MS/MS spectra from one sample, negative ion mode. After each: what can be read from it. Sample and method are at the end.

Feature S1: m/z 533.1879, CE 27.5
- '72.9930': 5 (C2HO3-)
- '85.0295': 6 (C4H5O2-)
- '88.9880': 15 (C2HO4-)
- '96.9600': 5
- '149.0609': 13 (C9H9O2-)
- '177.0555': 6 (C10H9O3-)
- '179.0352': 8 (C9H7O4-)
- '191.0562': 100 (C7H11O6-)
- '239.0563': 28 (C11H11O6-)
- '311.1143': 5 (C15H19O7-)
Assignment: Tentative composition C23H33O14-.

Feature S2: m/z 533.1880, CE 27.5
- '59.0139': 41 (C2H3O2-)
- '71.0139': 16 (C3H3O2-)
- '72.9931': 8 (C2HO3-)
- '85.0295': 7 (C4H5O2-)
- '87.0088': 11 (C3H3O3-)
- '89.0245': 15 (C3H5O3-)
- '101.0245': 12 (C4H5O3-)
- '113.0245': 7 (C5H5O3-)
- '175.1126': 6 (C12H15O-)
- '293.1037': 9 (C15H17O6-)
- '411.1667': 5 (C20H27O9-)
- '473.1672': 100 (C21H29O12- (C2H4O2 lost))
Assignment: Ion formula C23H33O14-; adduct and structure open.

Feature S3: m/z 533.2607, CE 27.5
- '55.0188': 5 (C3H3O-)
- '59.0138': 39 (C2H3O2-)
- '71.0138': 29 (C3H3O2-)
- '73.0295': 12 (C3H5O2-)
- '83.0138': 8 (C4H3O2-)
- '85.0294': 16 (C4H5O2-)
- '89.0245': 9 (C3H5O3-)
- '96.9599': 6
- '99.0087': 7 (C4H3O3-)
- '101.0244': 27 (C4H5O3-)
- '113.0245': 9 (C5H5O3-)
- '139.0765': 5 (C8H11O2-)
- '145.0298': 8
- '151.0765': 6
- '219.1393': 9
- '263.1288': 9
- '497.2189': 5
- '533.2601': 100 (C25H41O12- (precursor))
Assignment: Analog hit: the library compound | CC1(C)C2CC=C(COC3OC(COC4OCC(O)(CO)C4O)C(O)C(O)C3O)C1C2 | [M+HCOO]- | delta +42.0470 | +C3H6. That gives C24H40O10 ([M+HCOO]-). Treat the relationship as a lead only.

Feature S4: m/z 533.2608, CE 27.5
- '59.0138': 56 (C2H3O2-)
- '71.0138': 24 (C3H3O2-)
- '73.0294': 6 (C3H5O2-)
- '83.0137': 5 (C4H3O2-)
- '85.0294': 12 (C4H5O2-)
- '89.0245': 18 (C3H5O3-)
- '99.0089': 7 (C4H3O3-)
- '101.0244': 18 (C4H5O3-)
- '113.0245': 6 (C5H5O3-)
- '131.0350': 40 (C5H7O4-)
- '145.0295': 6 (C9H5O2-)
- '191.0560': 12 (C7H11O6-)
- '199.1336': 5 (C11H19O3-)
- '219.0663': 6 (C12H11O4-)
- '221.1551': 6 (C14H21O2-)
- '279.1243': 5 (C15H19O5-)
- '401.2158': 4
- '533.2598': 100 (C25H41O12- (precursor))
Assignment: Ion C25H41O12-, likely [M-H]- of C25H42O12; structure open.

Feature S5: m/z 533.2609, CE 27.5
- '59.0139': 74 (C2H3O2-)
- '61.9884': 7
- '71.0138': 32 (C3H3O2-)
- '73.0294': 9 (C3H5O2-)
- '83.0138': 6 (C4H3O2-)
- '85.0296': 12 (C4H5O2-)
- '89.0244': 23 (C3H5O3-)
- '99.0089': 8 (C4H3O3-)
- '101.0244': 27 (C4H5O3-)
- '113.0244': 7 (C5H5O3-)
- '131.0349': 36 (C5H7O4-)
- '145.0295': 12 (C9H5O2-)
- '191.0565': 15 (C7H11O6-)
- '219.0661': 5 (C12H11O4-)
- '265.1441': 5 (C15H21O4-)
- '279.1233': 5 (C15H19O5-)
- '473.2770': 6
- '533.2600': 100 (C25H41O12- (precursor))
Assignment: Ion formula C25H41O12-; adduct and structure open.

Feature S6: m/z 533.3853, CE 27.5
- '59.0139': 100 (C2H3O2-)
Assignment: Ion formula C32H53O6-; adduct and structure open.

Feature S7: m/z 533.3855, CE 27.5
- '59.0139': 100 (C2H3O2-)
Assignment: Ion formula C32H53O6-; adduct and structure open.

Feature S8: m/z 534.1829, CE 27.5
- '59.0139': 100 (C2H3O2-)
- '60.0091': 22 (CH2NO2-)
- '69.0348': 9 (C4H5O-)
- '71.0139': 48 (C3H3O2-)
- '73.0296': 21 (C3H5O2-)
- '85.0296': 23 (C4H5O2-)
- '89.0245': 26 (C3H5O3-)
- '97.0297': 10 (C5H5O2-)
- '101.0246': 25 (C4H5O3-)
- '103.0400': 28 (C4H7O3-)
- '116.9286': 42
- '117.9287': 28
- '119.0351': 10 (C4H7O4-)
- '125.0243': 34 (C6H5O3-)
- '163.0613': 34 (C6H11O5-)
- '166.0510': 55 (C8H8NO3-)
- '247.0818': 9 (C10H15O7-)
- '307.1040': 59 (C12H19O9-)
Assignment: Ion formula C22H32NO14-; adduct and structure open.

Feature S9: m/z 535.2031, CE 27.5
- '58.0059': 8
- '59.0138': 66 (C2H3O2-)
- '61.9883': 10
- '71.0137': 25 (C3H3O2-)
- '73.0295': 7 (C3H5O2-)
- '75.0086': 40 (C2H3O3-)
- '89.0243': 31 (C3H5O3-)
- '96.9600': 18
- '125.0241': 15 (C6H5O3-)
- '159.0814': 16 (C11H11O-)
- '166.0269': 10
- '166.0638': 12 (C9H10O3-•)
- '171.0814': 13 (C12H11O-)
- '207.1024': 19 (C12H15O3-)
- '267.1237': 17 (C14H19O5-)
- '293.0871': 16
- '329.1237': 10 (C15H21O8-)
- '475.1820': 100 (C21H31O12- (C2H4O2 lost))
Assignment: Ion formula C23H35O14-; adduct and structure open.

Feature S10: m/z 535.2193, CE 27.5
- '123.0088': 9
- '124.0167': 7
- '136.0166': 24 (C7H4O3-•)
- '137.0245': 6 (C7H5O3-)
- '151.0038': 8
- '151.0402': 23 (C8H7O3-)
- '152.0116': 5
- '164.0482': 5
- '165.0558': 9 (C9H9O3-)
- '166.0273': 26 (C8H6O4-•)
- '167.0350': 6 (C8H7O4-)
- '175.0767': 6 (C11H11O2-)
- '179.0714': 5 (C10H11O3-)
- '181.0508': 28 (C9H9O4-)
- '191.0716': 9 (C11H11O3-)
- '343.1192': 6 (C19H19O6-)
- '358.1429': 14 (C20H22O6-•)
- '373.1662': 100 (C21H25O6-)
Assignment: Ion C27H35O11-, likely [M-H]- of C27H36O11; structure open.

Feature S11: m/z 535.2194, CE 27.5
- '136.0166': 50 (C7H4O3-•)
- '137.0245': 5 (C7H5O3-)
- '151.0039': 14
- '151.0402': 52 (C8H7O3-)
- '152.0114': 7
- '166.0272': 49 (C8H6O4-•)
- '167.0355': 10 (C8H7O4-)
- '175.0763': 8 (C11H11O2-)
- '181.0508': 43 (C9H9O4-)
- '190.0640': 7
- '191.0718': 6 (C11H11O3-)
- '205.0871': 5 (C12H13O3-)
- '265.1453': 9 (C15H21O4-)
- '325.1093': 7 (C19H17O5-)
- '340.1321': 6
- '355.1549': 6 (C21H23O5-)
- '358.1429': 5
- '373.1663': 100 (C21H25O6-)
Assignment: Ion C27H35O11-, likely [M-H]- of C27H36O11; structure open. Likely class: Lignan glycosides.

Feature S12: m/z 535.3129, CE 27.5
- '59.0139': 11 (C2H3O2-)
- '71.0138': 5 (C3H3O2-)
- '93.0709': 5 (C7H9-)
- '183.1393': 9 (C11H19O2-)
- '185.1186': 17 (C10H17O3-)
- '199.1346': 4 (C11H19O3-)
- '225.1499': 9 (C13H21O3-)
- '343.2504': 6 (C19H35O5-)
- '355.2497': 9 (C20H35O5-)
- '373.2602': 100 (C20H37O6-)
- '535.3138': 28 (C26H47O11- (precursor))
Assignment: Ion C26H47O11-, likely [M-H]- of C26H48O11; structure open.

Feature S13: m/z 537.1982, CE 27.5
- '59.0139': 29 (C2H3O2-)
- '71.0139': 14 (C3H3O2-)
- '89.0245': 32 (C3H5O3-)
- '131.0353': 5 (C5H7O4-)
- '149.0457': 12 (C5H9O5-)
- '255.1041': 7
- '283.0977': 45 (C17H15O4-)
- '295.0983': 5 (C18H15O4-)
- '298.1225': 5
- '311.0929': 100 (C18H15O5-)
- '325.1086': 9 (C19H17O5-)
- '326.1164': 69 (C19H18O5-•)
- '341.1397': 95 (C20H21O5-)
Assignment: Ion C26H33O12-, likely [M+HCOO]- of C25H32O10; structure open.
Structure candidates for C25H32O10 [M+HCOO]-, most likely first: 0.13 COc1cc(C2Oc3c(OC)cc(CCCO)cc3C2COC2OCC(O)C(O)C2O)ccc1O | 0.05 Schizandriside, COc1cc(C2c3cc(O)c(OC)cc3CC(CO)C2COC2OCC(O)C(O)C2O)ccc1O | 0.82 none of these

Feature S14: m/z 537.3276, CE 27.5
- '57.0345': 7 (C3H5O-)
- '59.0138': 100 (C2H3O2-)
- '71.0138': 40 (C3H3O2-)
- '73.0294': 11 (C3H5O2-)
- '83.0140': 6 (C4H3O2-)
- '85.0295': 21 (C4H5O2-)
- '87.0087': 26 (C3H3O3-)
- '89.0244': 14 (C3H5O3-)
- '99.0087': 6 (C4H3O3-)
- '101.0243': 25 (C4H5O3-)
- '113.0246': 16 (C5H5O3-)
- '159.0297': 5 (C6H7O5-)
- '161.0459': 14 (C6H9O5-)
- '267.1604': 14 (C15H23O4-)
- '315.2541': 24 (C18H35O4-)
- '387.2755': 8 (C21H39O6-)
- '477.3077': 52 (C24H45O9- (C2H4O2 lost))
- '537.3252': 7 (C26H49O11- (precursor))
Assignment: The ion is best explained as C26H49O11-.

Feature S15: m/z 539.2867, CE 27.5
- '57.0347': 5 (C3H5O-)
- '59.0138': 61 (C2H3O2-)
- '71.0138': 13 (C3H3O2-)
- '73.0294': 15 (C3H5O2-)
- '75.0089': 4 (C2H3O3-)
- '83.0141': 5 (C4H3O2-)
- '85.0296': 10 (C4H5O2-)
- '89.0246': 4 (C3H5O3-)
- '101.0244': 14 (C4H5O3-)
- '113.0243': 7 (C5H5O3-)
- '167.1078': 5 (C10H15O2-)
- '269.1763': 6 (C15H25O4-)
- '285.1689': 10
- '317.2125': 100 (C20H29O3-)
- '479.2656': 71 (C26H39O8- (C2H4O2 lost))
Assignment: Ion formula C28H43O10-; adduct and structure open.

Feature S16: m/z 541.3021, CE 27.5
- '59.0139': 100 (C2H3O2-)
- '61.9884': 5
- '71.0138': 9 (C3H3O2-)
- '73.0294': 4 (C3H5O2-)
- '83.0502': 6
- '85.0296': 6 (C4H5O2-)
- '101.0243': 7 (C4H5O3-)
- '161.0454': 6 (C6H9O5-)
- '481.2816': 16
Assignment: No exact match. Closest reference: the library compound, C=C1C(OC2OC(CO)C(O)C(O)C2O)CC2C(C)(C)C(O)CCC2(C)C1CCC(C)=CCOC(=O)CC(=O)O ([M-H]- 569.2967), shifted by -27.9949 (-CO). Formula C28H46O10, [M-H]-. The scaffold is a hypothesis.

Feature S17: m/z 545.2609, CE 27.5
- '55.0189': 6 (C3H3O-)
- '57.0345': 4 (C3H5O-)
- '59.0138': 41 (C2H3O2-)
- '71.0138': 34 (C3H3O2-)
- '72.9932': 2 (C2HO3-)
- '73.0294': 11 (C3H5O2-)
- '83.0139': 9 (C4H3O2-)
- '85.0296': 19 (C4H5O2-)
- '89.0244': 9 (C3H5O3-)
- '95.0140': 3 (C5H3O2-)
- '99.0087': 7 (C4H3O3-)
- '101.0244': 29 (C4H5O3-)
- '113.0247': 12 (C5H5O3-)
- '131.0349': 10 (C5H7O4-)
- '161.0458': 3 (C6H9O5-)
- '173.1182': 2 (C9H17O3-)
- '369.2277': 3 (C20H33O6-)
- '545.2608': 100 (C26H41O12- (precursor))
Assignment: Ion formula C26H41O12-; adduct and structure open.

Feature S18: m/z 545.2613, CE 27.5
- '55.0188': 3 (C3H3O-)
- '57.0345': 2 (C3H5O-)
- '59.0138': 57 (C2H3O2-)
- '71.0138': 26 (C3H3O2-)
- '72.9932': 3 (C2HO3-)
- '73.0294': 6 (C3H5O2-)
- '83.0139': 4 (C4H3O2-)
- '85.0295': 12 (C4H5O2-)
- '89.0244': 20 (C3H5O3-)
- '96.9601': 3
- '99.0088': 5 (C4H3O3-)
- '101.0244': 19 (C4H5O3-)
- '113.0246': 10 (C5H5O3-)
- '119.0352': 5 (C4H7O4-)
- '131.0350': 11 (C5H7O4-)
- '143.0352': 3 (C6H7O4-)
- '191.0562': 3 (C7H11O6-)
- '545.2614': 100 (C26H41O12- (precursor))
Assignment: Ion C26H41O12-, likely [M-H]- of C26H42O12; structure open.
Structure candidates for C26H42O12 [M-H]-, most likely first: 0.09 CC(=O)OCC1OC(OC(C)CCC2C(C)=CC(=O)CC2(C)C)C(OC2OCC(O)(CO)C2O)C(O)C1O (in silico) | 0.04 CC(=O)OC1C(OC(C)CCC2C(C)=CC(=O)CC2(C)C)OC(COC2OCC(O)(CO)C2O)C(O)C1O (in silico) | 0.87 none of these

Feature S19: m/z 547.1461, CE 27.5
- '59.0139': 5 (C2H3O2-)
- '72.9930': 17 (C2HO3-)
- '85.0296': 8 (C4H5O2-)
- '91.0553': 10 (C7H7-)
- '149.0609': 32 (C9H9O2-)
- '163.0398': 10 (C9H7O3-)
- '177.0562': 9 (C10H9O3-)
- '191.0563': 100 (C7H11O6-)
- '239.0564': 50 (C11H11O6-)
- '353.0895': 10 (C16H17O9-)
Assignment: Ion C26H27O13-, likely [M-H]- of C26H28O13; structure open.
Structure candidates for C26H28O13 [M-H]-, most likely first: 0.30 COC(CC(=O)OC1(C(=O)O)CC(O)C(O)C(OC(=O)C=Cc2ccc(O)c(O)c2)C1)c1ccc(O)c(O)c1 | 0.14 COC(CC(=O)OC1CC(OC(=O)C=Cc2ccc(O)c(O)c2)(C(=O)O)CC(O)C1O)c1ccc(O)c(O)c1 | 0.56 none of these

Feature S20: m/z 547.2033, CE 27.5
- '59.0138': 100 (C2H3O2-)
- '71.0137': 38 (C3H3O2-)
- '85.0294': 5 (C4H5O2-)
- '89.0243': 43 (C3H5O3-)
- '97.0293': 5 (C5H5O2-)
- '101.0243': 9 (C4H5O3-)
- '113.0243': 6 (C5H5O3-)
- '125.0243': 17 (C6H5O3-)
- '131.0347': 7 (C5H7O4-)
- '149.0454': 10 (C5H9O5-)
- '163.0399': 28 (C9H7O3-)
- '178.0633': 21 (C10H10O3-•)
- '193.0869': 12 (C11H13O3-)
- '293.0876': 14 (C11H17O9-)
Assignment: Ion formula C24H35O14-; adduct and structure open.

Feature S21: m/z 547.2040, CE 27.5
- '59.0138': 100 (C2H3O2-)
- '71.0138': 30 (C3H3O2-)
- '73.0296': 4 (C3H5O2-)
- '85.0297': 4 (C4H5O2-)
- '89.0244': 45 (C3H5O3-)
- '97.0296': 4 (C5H5O2-)
- '101.0243': 9 (C4H5O3-)
- '113.0245': 5 (C5H5O3-)
- '125.0244': 16 (C6H5O3-)
- '131.0351': 6 (C5H7O4-)
- '135.0454': 6 (C8H7O2-)
- '149.0456': 10 (C5H9O5-)
- '163.0402': 56 (C9H7O3-)
- '178.0638': 51 (C10H10O3-•)
- '193.0873': 30 (C11H13O3-)
- '293.0880': 19 (C11H17O9-)
Assignment: Ion formula C24H35O14-; adduct and structure open.

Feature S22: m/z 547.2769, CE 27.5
- '55.0190': 8 (C3H3O-)
- '57.0346': 4 (C3H5O-)
- '59.0140': 39 (C2H3O2-)
- '71.0139': 32 (C3H3O2-)
- '73.0295': 13 (C3H5O2-)
- '83.0140': 10 (C4H3O2-)
- '85.0296': 21 (C4H5O2-)
- '87.0088': 3 (C3H3O3-)
- '89.0246': 6 (C3H5O3-)
- '95.0140': 2 (C5H3O2-)
- '99.0089': 9 (C4H3O3-)
- '101.0245': 30 (C4H5O3-)
- '111.0089': 3 (C5H3O3-)
- '113.0246': 9 (C5H5O3-)
- '131.0350': 4 (C5H7O4-)
- '143.0350': 3 (C6H7O4-)
- '371.2436': 5 (C20H35O6-)
- '547.2767': 100 (C26H43O12- (precursor))
Assignment: Ion C26H43O12-, likely [M-H]- of C26H44O12; structure open.

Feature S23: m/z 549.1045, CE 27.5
- '59.0139': 16 (C2H3O2-)
- '61.9884': 6
- '85.0296': 6 (C4H5O2-)
- '121.0295': 100 (C7H5O2-)
- '165.0193': 30 (C8H5O4-)
- '549.1052': 19 (C28H21O12- (precursor))
Assignment: Ion C28H21O12-, likely [M-H]- of C28H22O12; structure open.
Structure candidates for C28H22O12 [M-H]-, most likely first: 0.38 O=C(O)c1ccc(C(=O)OCCOC(=O)c2ccc(C(=O)OCCOC(=O)c3ccc(C(=O)O)cc3)cc2)cc1 | 0.62 none of these

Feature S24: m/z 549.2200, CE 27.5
- '59.0139': 95 (C2H3O2-)
- '71.0138': 66 (C3H3O2-)
- '73.0295': 11 (C3H5O2-)
- '85.0295': 23 (C4H5O2-)
- '89.0244': 73 (C3H5O3-)
- '99.0088': 9 (C4H3O3-)
- '101.0244': 44 (C4H5O3-)
- '113.0245': 27 (C5H5O3-)
- '119.0350': 16
- '131.0350': 25 (C5H7O4-)
- '143.0350': 7 (C6H7O4-)
- '149.0457': 11 (C5H9O5-)
- '161.0457': 23 (C6H9O5-)
- '177.0923': 9
- '191.0562': 10 (C7H11O6-)
- '195.1024': 6
- '357.1562': 100 (C17H25O8-)
- '489.1990': 63 (C22H33O12- (C2H4O2 lost))
Assignment: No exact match. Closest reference: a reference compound, CC1(C)C2CC=C(COC3OC(COC4OCC(O)(CO)C4O)C(O)C(O)C3O)C1C2 ([M+CH3COO]- 505.2291), shifted by +43.9898 (+CO2). So [M+CH3COO]- of C22H34O12. The scaffold is a hypothesis.

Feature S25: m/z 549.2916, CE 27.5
- '55.0188': 8 (C3H3O-)
- '57.0346': 6 (C3H5O-)
- '59.0138': 100 (C2H3O2-)
- '61.9884': 4
- '71.0138': 42 (C3H3O2-)
- '73.0294': 18 (C3H5O2-)
- '83.0138': 10 (C4H3O2-)
- '85.0295': 27 (C4H5O2-)
- '89.0242': 9 (C3H5O3-)
- '99.0089': 8 (C4H3O3-)
- '101.0244': 49 (C4H5O3-)
- '113.0246': 19 (C5H5O3-)
- '131.0350': 24
- '161.0458': 17 (C6H9O5-)
- '265.1446': 4
- '327.1603': 5
- '357.2287': 95 (C19H33O6-)
- '489.2711': 38
Assignment: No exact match. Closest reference: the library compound, CC1OC(OCC2OC(OCC3CCC4CC3C4(C)C)C(O)C(O)C2O)C(O)C(O)C1O ([M+HCOO]- 507.2447), shifted by +42.0470 (+C3H6). Ion C26H45O12-, neutral C25H44O10. The link is tentative.

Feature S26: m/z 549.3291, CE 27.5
- '57.0346': 7 (C3H5O-)
- '59.0139': 100 (C2H3O2-)
- '61.9884': 10
- '71.0139': 9 (C3H3O2-)
- '85.0298': 5 (C4H5O2-)
- '96.9600': 9
- '101.0247': 6 (C4H5O3-)
- '281.1393': 9 (C15H21O5-)
- '463.3282': 7 (C24H47O8- (C3H2O3 lost))
Assignment: Ion C27H49O11-, likely [M-H]- of C27H50O11; structure open.

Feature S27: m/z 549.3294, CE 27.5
- '59.0139': 100 (C2H3O2-)
- '61.9883': 6
- '71.0138': 8 (C3H3O2-)
- '85.0294': 6 (C4H5O2-)
- '96.9600': 4
- '101.0244': 6 (C4H5O3-)
- '445.3198': 8
- '463.3281': 5 (C24H47O8- (C3H2O3 lost))
Assignment: Ion C27H49O11-, likely [M-H]- of C27H50O11; structure open.

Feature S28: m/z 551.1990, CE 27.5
- '58.0059': 7
- '59.0138': 46 (C2H3O2-)
- '71.0138': 7 (C3H3O2-)
- '72.9932': 5 (C2HO3-)
- '73.0294': 9 (C3H5O2-)
- '75.0087': 29 (C2H3O3-)
- '89.0246': 7 (C3H5O3-)
- '101.0244': 8 (C4H5O3-)
- '159.0815': 21 (C11H11O-)
- '171.0816': 14 (C12H11O-)
- '187.0759': 5 (C12H11O2-)
- '189.0922': 8 (C12H13O2-)
- '205.0868': 7 (C12H13O3-)
- '207.1029': 19 (C12H15O3-)
- '267.1231': 8
- '329.1239': 11 (C15H21O8-)
- '429.1772': 5 (C20H29O10-)
- '491.1778': 100 (C21H31O13- (C2H4O2 lost))
Assignment: Ion formula C23H35O15-; adduct and structure open.

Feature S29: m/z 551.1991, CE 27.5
- '58.0060': 6
- '59.0139': 44 (C2H3O2-)
- '71.0136': 7 (C3H3O2-)
- '72.9932': 5 (C2HO3-)
- '73.0296': 8 (C3H5O2-)
- '75.0087': 29 (C2H3O3-)
- '89.0244': 7 (C3H5O3-)
- '96.9601': 6
- '101.0246': 6 (C4H5O3-)
- '159.0814': 18 (C11H11O-)
- '171.0820': 16 (C12H11O-)
- '189.0914': 9 (C12H13O2-)
- '191.0559': 5 (C7H11O6-)
- '205.0870': 6 (C12H13O3-)
- '207.1029': 18 (C12H15O3-)
- '267.1240': 12 (C14H19O5-)
- '329.1258': 9 (C15H21O8-)
- '491.1780': 100 (C21H31O13- (C2H4O2 lost))
Assignment: Ion formula C23H35O15-; adduct and structure open.

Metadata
Species named by the depositors: Illicium henryi
Acquired on: Q Exactive
Project: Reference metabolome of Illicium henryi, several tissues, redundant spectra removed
